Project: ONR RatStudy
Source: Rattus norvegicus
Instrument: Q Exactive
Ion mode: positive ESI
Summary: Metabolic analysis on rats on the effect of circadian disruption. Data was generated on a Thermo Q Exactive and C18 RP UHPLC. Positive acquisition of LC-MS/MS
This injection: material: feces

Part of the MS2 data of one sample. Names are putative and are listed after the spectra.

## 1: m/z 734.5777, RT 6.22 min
m/z = 56.050, h = 6, ion = C3H6N+
m/z = 59.050, h = 7, ion = C3H7O+
m/z = 60.045, h = 99, ion = C2H6NO+
m/z = 67.055, h = 7, ion = C5H7+
m/z = 81.070, h = 5, ion = C6H9+
m/z = 86.060, h = 6, ion = C4H8NO+
m/z = 87.026, h = 5
m/z = 133.847, h = 5
m/z = 149.133, h = 6, ion = C11H17+
m/z = 180.207, h = 6
m/z = 252.268, h = 8, ion = C17H34N+
m/z = 264.268, h = 54, ion = C18H34N+
m/z = 265.250, h = 8
m/z = 270.277, h = 7
m/z = 282.279, h = 100, ion = C18H36NO+
m/z = 282.307, h = 8
m/z = 283.283, h = 9
m/z = 300.290, h = 37, ion = C18H38NO2+
m/z = 478.004, h = 6
m/z = 536.506, h = 10, ion = C34H66NO3+
m/z = 554.515, h = 79, ion = C34H68NO4+
m/z = 555.519, h = 26
m/z = 572.526, h = 26, ion = C34H70NO5+
m/z = 575.145, h = 5
m/z = 592.861, h = 8
## 2: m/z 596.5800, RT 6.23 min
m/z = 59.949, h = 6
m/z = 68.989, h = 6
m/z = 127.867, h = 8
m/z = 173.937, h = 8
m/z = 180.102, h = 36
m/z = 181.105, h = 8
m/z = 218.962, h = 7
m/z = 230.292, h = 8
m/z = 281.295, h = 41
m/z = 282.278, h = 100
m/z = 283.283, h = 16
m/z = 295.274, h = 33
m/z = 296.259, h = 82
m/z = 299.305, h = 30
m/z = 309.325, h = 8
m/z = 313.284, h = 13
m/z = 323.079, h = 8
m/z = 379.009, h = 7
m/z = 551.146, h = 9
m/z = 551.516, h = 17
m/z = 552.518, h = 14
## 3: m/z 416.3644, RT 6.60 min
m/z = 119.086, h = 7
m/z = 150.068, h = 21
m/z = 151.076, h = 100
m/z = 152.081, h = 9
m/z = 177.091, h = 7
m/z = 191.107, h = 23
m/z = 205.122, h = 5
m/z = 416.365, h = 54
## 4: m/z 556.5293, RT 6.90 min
m/z = 55.055, h = 5, ion = C4H7+
m/z = 57.070, h = 13, ion = C4H9+
m/z = 60.045, h = 41, ion = C2H6NO+
m/z = 64.978, h = 6
m/z = 67.055, h = 8, ion = C5H7+
m/z = 69.070, h = 16, ion = C5H9+
m/z = 70.066, h = 8, ion = C4H8N+
m/z = 71.086, h = 6, ion = C5H11+
m/z = 81.070, h = 22, ion = C6H9+
m/z = 83.086, h = 25, ion = C6H11+
m/z = 87.044, h = 28, ion = C4H7O2+
m/z = 90.977, h = 5
m/z = 95.086, h = 24, ion = C7H11+
m/z = 97.101, h = 17, ion = C7H13+
m/z = 109.101, h = 18, ion = C8H13+
m/z = 123.117, h = 5, ion = C9H15+
m/z = 254.248, h = 17, ion = C16H32NO+
m/z = 254.283, h = 5, ion = C17H36N+
m/z = 266.284, h = 51, ion = C18H36N+
m/z = 267.288, h = 7
m/z = 284.294, h = 89, ion = C18H38NO+
m/z = 285.299, h = 8
m/z = 302.305, h = 7, ion = C18H40NO2+
m/z = 326.304, h = 5, ion = C20H40NO2+
m/z = 451.921, h = 4
m/z = 520.509, h = 21, ion = C34H66NO2+
m/z = 521.513, h = 5
m/z = 538.519, h = 100, ion = C34H68NO3+
m/z = 539.522, h = 47
m/z = 556.530, h = 7, ion = precursor

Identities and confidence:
1 (734.5777): C40H80NO10+; most likely C40H79NO10 as [M+H]+. No structure assigned. Estimated probability 0.98.
2 (596.5800): Unknown.
3 (416.3644): Not annotated.
4 (556.5293): C34H70NO4+; most likely C34H69NO4 as [M+H]+. No structure assigned. Likely class: Sphingolipids.
